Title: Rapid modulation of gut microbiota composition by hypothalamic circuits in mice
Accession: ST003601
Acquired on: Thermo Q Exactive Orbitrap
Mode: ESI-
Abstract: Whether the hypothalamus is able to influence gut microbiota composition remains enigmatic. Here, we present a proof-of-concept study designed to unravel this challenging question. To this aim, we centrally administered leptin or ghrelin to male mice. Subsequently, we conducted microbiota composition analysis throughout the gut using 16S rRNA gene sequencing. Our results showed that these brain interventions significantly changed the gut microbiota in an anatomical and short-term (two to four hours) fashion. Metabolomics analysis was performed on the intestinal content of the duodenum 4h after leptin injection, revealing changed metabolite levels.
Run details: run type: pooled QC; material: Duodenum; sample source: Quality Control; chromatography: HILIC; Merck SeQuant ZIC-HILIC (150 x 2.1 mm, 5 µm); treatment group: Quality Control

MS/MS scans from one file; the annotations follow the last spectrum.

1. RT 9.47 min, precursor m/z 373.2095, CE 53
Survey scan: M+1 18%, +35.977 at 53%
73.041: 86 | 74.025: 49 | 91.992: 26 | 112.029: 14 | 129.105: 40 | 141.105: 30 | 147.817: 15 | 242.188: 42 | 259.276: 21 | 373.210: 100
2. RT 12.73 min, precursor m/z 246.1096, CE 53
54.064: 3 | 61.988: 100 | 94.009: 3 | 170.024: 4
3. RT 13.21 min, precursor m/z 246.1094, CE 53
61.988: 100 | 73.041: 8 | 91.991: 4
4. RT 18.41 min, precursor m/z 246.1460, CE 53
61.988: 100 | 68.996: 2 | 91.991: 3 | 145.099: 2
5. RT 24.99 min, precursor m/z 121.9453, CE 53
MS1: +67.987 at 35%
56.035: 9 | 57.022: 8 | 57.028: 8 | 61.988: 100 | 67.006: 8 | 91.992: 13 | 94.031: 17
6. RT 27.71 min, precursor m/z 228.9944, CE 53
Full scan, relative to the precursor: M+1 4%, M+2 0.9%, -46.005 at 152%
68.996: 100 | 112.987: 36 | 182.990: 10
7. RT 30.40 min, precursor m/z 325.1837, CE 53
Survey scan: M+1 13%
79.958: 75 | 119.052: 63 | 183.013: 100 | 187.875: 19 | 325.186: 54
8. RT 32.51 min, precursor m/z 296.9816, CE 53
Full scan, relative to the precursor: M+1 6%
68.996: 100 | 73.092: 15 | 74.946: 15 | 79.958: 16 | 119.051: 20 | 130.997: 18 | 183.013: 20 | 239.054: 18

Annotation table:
1 (373.2095): C16H29N4O6-; most likely C16H30N4O6 as [M-H]-. No structure assigned. Class: Polypeptides. Estimated probability 0.97.
Chance of each structure for C16H30N4O6 [M-H]-: CC(C)CC(NC(=O)CN)C(=O)NC(C(=O)NC(CO)C(=O)O)C(C)C (in silico), p=6%; CCC(C)C(NC(=O)CN)C(=O)NC(C(=O)NC(CO)C(=O)O)C(C)C (in silico), p=5%; none of these, p=89%
Annotated peaks: 73.041 C2H5N2O-; 74.025 C2H4NO2-; 112.029 C4H4N2O2-•; 242.188 C12H24N3O2-; 373.210 C16H29N4O6- precursor
2 (246.1096): The ion is C9H16N3O5-. Estimated probability 0.97.
3 (246.1094): The ion is C9H16N3O5-. Estimated probability 0.98.
Annotated peaks: 73.041 C2H5N2O-
4 (246.1460): The ion is C10H20N3O4-.
5 (121.9453): No annotation.
6 (228.9944): The ion is C4H3F6O4-. Class: Organooxygen compounds.
Annotated peaks: 68.996 CF3-; 182.990 C3HF6O2- (loss of CH2O2)
7 (325.1837): C18H29O3S-; most likely C18H30O3S as [M-H]-. No structure assigned. Class: Benzene and substituted derivatives. Estimated probability 0.97.
Chance of each structure for C18H30O3S [M-H]-: 4-dodecan-3-ylbenzenesulfonic acid, CCCCCCCCCC(CC)c1ccc(S(=O)(=O)O)cc1, p=14%; 2-dodecan-3-ylbenzenesulfonic acid, CCCCCCCCCC(CC)c1ccccc1S(=O)(=O)O, p=5%; 4-dodecan-2-ylbenzenesulfonic acid, CCCCCCCCCCC(C)c1ccc(S(=O)(=O)O)cc1, p=5%; none of these, p=76%
Annotated peaks: 183.013 C8H7O3S-; 325.186 C18H29O3S- precursor
8 (296.9816): The ion is C5H4F6NaO6-. Another ion of the same compound would help confirm this.
